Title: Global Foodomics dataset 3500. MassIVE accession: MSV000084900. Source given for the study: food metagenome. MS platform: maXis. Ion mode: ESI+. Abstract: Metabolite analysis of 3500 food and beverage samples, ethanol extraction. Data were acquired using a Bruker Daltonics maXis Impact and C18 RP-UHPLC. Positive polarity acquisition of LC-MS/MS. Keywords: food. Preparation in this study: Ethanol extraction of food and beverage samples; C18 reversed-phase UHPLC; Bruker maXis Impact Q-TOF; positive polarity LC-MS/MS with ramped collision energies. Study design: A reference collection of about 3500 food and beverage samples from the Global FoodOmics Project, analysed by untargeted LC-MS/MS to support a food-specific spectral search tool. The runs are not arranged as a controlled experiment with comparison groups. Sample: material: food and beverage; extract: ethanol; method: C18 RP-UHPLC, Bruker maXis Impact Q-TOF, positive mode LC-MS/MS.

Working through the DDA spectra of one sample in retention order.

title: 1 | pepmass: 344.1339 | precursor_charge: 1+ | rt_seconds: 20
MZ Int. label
280.1173 100 C14H18NO5+
148.0751 86 C9H10NO+
123.0433 63 C7H7O2+
165.0539 60 C9H9O3+
136.0756 57 C8H10NO+
308.1135 55 C15H18NO6+
147.0433 42 C9H7O2+
326.1225 26 C15H20NO7+
161.0684 22
119.0495 21 C8H7O+
107.0486 20 C7H7O+
182.0812 18 C9H12NO3+
194.0818 18 C10H12NO3+
262.1077 17 C14H16NO4+
160.0762 15 C10H10NO+
121.0641 15 C8H9O+
144.0651 15 C6H10NO3+
281.1223 14
-> Ion formula C15H22NO8+; adduct and structure open. Likely class: Carboxylic acids and derivatives.

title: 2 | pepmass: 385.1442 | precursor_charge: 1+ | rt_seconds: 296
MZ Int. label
198.1021 100
214.0972 70 C12H12N3O+
200.1176 21 C12H14N3+
199.1066 14
204.0433 13
385.1450 10 C18H21N6O2S+ precursor
215.1000 9
124.0867 8 C6H10N3+
186.0334 7
319.1665 7 C18H19N6+
262.0639 5 C12H12N3O2S+
-> C18H21N6O2S+; most likely C18H20N6O2S as [M+H]+. No structure assigned. Likely class: Benzene and substituted derivatives.
Ranked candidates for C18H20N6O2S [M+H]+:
- Cc1cc(C)nc(Nc2ccc(S(=O)(=O)Nc3nc(C)cc(C)n3)cc2)n1 (in silico), p=23%
- none of these, p=77%

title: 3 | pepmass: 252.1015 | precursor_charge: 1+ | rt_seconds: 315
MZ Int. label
179.0851 100 C14H11+
178.0770 55 C14H10+•
206.0966 21 C15H12N+
180.0898 14
234.0902 12 C16H12NO+
207.0849 6
181.1023 4
-> C16H14NO2+; most likely C16H13NO2 as [M+H]+. No structure assigned.

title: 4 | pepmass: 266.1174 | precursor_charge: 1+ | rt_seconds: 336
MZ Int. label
175.0626 100 C10H9NO2+•
248.1077 52 C17H14NO+
220.1113 49 C16H14N+
115.0539 25 C9H7+
203.0856 24 C16H11+
91.0538 19 C7H7+
249.1100 14
117.0688 12 C9H9+
202.0762 12 C16H10+•
204.0908 12
176.0647 11
230.0939 10
146.0595 10 C9H8NO+
221.1116 10
193.1018 9 C15H13+
205.0979 9
221.0974 9
178.0796 8
-> C17H16NO2+; most likely C17H15NO2 as [M+H]+. No structure assigned.

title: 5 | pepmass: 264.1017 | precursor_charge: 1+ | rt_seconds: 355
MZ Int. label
191.0855 100 C15H11+
264.1023 61 C17H14NO2+ precursor
192.0896 16
115.0536 15 C9H7+
105.0336 11 C7H5O+
236.1057 11 C16H14NO+
158.0591 10 C10H8NO+
130.0651 10 C9H8N+
208.1103 9 C15H14N+
91.0539 9 C7H7+
178.0774 8
219.0781 7
218.0940 6
193.0969 6
116.0550 6
246.0900 6 C17H12NO+
190.0754 5
165.0713 5
-> C17H14NO2+; most likely C17H13NO2 as [M+H]+. No structure assigned.
Ranked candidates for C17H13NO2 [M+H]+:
- 3-benzhydrylidenepyrrolidine-2,5-dione, O=C1CC(=C(c2ccccc2)c2ccccc2)C(=O)N1, p=10%
- 3,4-diphenyl-3H-pyridine-2,6-dione, O=C1C=C(c2ccccc2)C(c2ccccc2)C(=O)N1, p=6%
- none of these, p=84%

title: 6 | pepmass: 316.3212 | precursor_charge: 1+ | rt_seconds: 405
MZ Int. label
316.3209 100 C19H42NO2+ precursor
298.3102 15 C19H40NO+
106.0859 6
88.0763 5
299.3142 3
102.0917 3
272.2961 2 C17H38NO+
70.0654 2
254.2844 1 C17H36N+
-> Ion formula C19H42NO2+; adduct and structure open.

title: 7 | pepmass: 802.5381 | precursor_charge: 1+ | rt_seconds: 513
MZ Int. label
184.0728 100
802.5396 29 C44H78NNaO8P+ precursor
619.4721 25
743.4654 23 C41H69NaO8P+
146.9824 18 C2H5NaO4P+
784.5869 13
620.4728 11
744.4620 7
185.0794 7 C9H13O4+
597.4897 6
785.5864 6
598.4943 5
-> Ion formula C44H78NNaO8P+; adduct and structure open. Likely class: Glycerophospholipids.

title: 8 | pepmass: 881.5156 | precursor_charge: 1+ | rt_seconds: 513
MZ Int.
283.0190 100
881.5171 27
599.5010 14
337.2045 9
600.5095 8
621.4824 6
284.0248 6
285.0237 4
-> C45H79NaO13P+; most likely C45H79O13P as [M+Na]+. No structure assigned. Likely class: Glycerophospholipids.

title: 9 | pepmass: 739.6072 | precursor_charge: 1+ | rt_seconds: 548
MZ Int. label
381.2982 100
184.0734 22 C9H12O4+•
382.3013 21
599.5037 21
597.4881 9
600.5076 8
-> Ion formula C42H84NaO8+; adduct and structure open.

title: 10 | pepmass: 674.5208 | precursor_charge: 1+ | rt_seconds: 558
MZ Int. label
494.4582 100 C31H60NO3+
495.4602 33
282.2793 26 C18H36NO+
512.4683 25 C31H62NO4+
230.2107 12 C13H28NO2+
264.2667 10 C18H34N+
476.4477 8 C31H58NO2+
513.4702 6
265.2719 5
268.2655 4
477.4535 4
496.4616 4
-> C37H72NO9+; most likely C37H71NO9 as [M+H]+. No structure assigned. Likely class: Sphingolipids.

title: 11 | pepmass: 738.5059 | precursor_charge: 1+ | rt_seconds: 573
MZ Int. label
599.5056 100
601.5193 85
164.0081 80 C2H8NNaO4P+
575.5044 70 C37H67O4+
738.5068 61 C39H74NNaO8P+ precursor
597.4886 53
184.0715 46
120.9661 38
695.4648 38 C37H69NaO8P+
598.4887 36 C33H70NNaO4P+
600.5043 27
576.5046 23
602.5292 21 C35H73NO4P+
696.4697 18
306.2784 10 C20H36NO+
439.2198 10 C21H37NaO6P+
577.5020 10
95.0859 8 C7H11+
-> Ion formula C39H74NNaO8P+; adduct and structure open. Likely class: Glycerophospholipids.

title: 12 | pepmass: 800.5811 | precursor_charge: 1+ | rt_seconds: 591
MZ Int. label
184.0731 100 C5H15NO4P+
146.9812 21
621.4860 17
745.4786 14
782.5670 11 C44H81NO8P+
599.5060 8
622.4894 6
783.5724 5
185.0754 5
746.4811 5
-> C44H83NO9P+; most likely C44H82NO9P as [M+H]+. No structure assigned.

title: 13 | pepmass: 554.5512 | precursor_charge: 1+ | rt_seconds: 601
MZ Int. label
554.5519 100 C35H72NO3+ precursor
298.3105 51 C19H40NO+
283.2646 43 C18H35O2+
311.2938 29 C20H39O2+
270.2787 29 C17H36NO+
296.2566 13 C18H34NO2+
551.6316 10
299.3142 10
282.2812 10
312.3002 7
284.2664 5
271.2864 5
281.2952 4
552.6367 4
300.3140 3
317.3231 3
551.5153 3
102.0930 3
-> Ion formula C35H72NO3+; adduct and structure open.

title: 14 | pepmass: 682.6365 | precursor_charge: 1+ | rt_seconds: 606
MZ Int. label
664.6254 100 C42H82NO4+
262.2526 49 C18H32N+
280.2639 43 C18H34NO+
665.6285 41
298.2748 33 C18H36NO2+
646.6150 28 C42H80NO3+
682.6337 16 C42H84NO5+ precursor
647.6196 15
263.2532 13
316.2843 13 C18H38NO3+
281.2708 10
628.6026 9 C42H78NO2+
666.6306 9
299.2763 8
245.2255 8 C18H29+
384.3864 8
385.3948 5
268.2649 5
-> C42H84NO5+; most likely C42H83NO5 as [M+H]+. No structure assigned. Likely class: Sphingolipids.

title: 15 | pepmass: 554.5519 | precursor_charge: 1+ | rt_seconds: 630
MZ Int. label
554.5519 100 C35H72NO3+ precursor
298.3103 55 C19H40NO+
283.2633 52 C18H35O2+
270.2781 39 C17H36NO+
311.2948 36 C20H39O2+
551.6307 19
299.3142 14
284.2662 10
312.2991 9
271.2823 8
552.6340 5
316.3220 4 C19H42NO2+
288.2912 3 C17H38NO2+
300.3163 2
102.0893 2
-> Ion formula C35H72NO3+; adduct and structure open.

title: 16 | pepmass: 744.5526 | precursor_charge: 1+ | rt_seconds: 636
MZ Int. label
184.0734 100 C5H15NO4P+
601.5217 37 C39H69O4+
602.5256 20 C35H73NO4P+
744.5559 11 C41H79NO8P+ precursor
185.0788 8
603.5292 5
-> Ion formula C41H79NO8P+; adduct and structure open. Likely class: Glycerophospholipids.

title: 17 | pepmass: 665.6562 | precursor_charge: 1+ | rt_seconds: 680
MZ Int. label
647.6446 100 C42H83N2O2+
383.4006 89 C24H51N2O+
381.3858 79 C24H49N2O+
648.6477 56
311.2958 36 C20H39O2+
382.3880 25
384.4023 21
364.3586 21 C24H46NO+
366.3756 14
649.6549 10
100.1124 9 C6H14N+
663.4637 8
283.2618 8 C18H35O2+
312.3014 6
495.2650 6
365.3599 6
367.3761 5
136.0620 5
-> C42H85N2O3+; most likely C42H84N2O3 as [M+H]+. No structure assigned. Likely class: Fatty Acyls.
Ranked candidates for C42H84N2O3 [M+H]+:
- CCCCCCCCCCCCCCCCCC(=O)NCCCCCCNC(=O)CCCCCCCCCCC(O)CCCCCC (in silico), p=19%
- none of these, p=81%
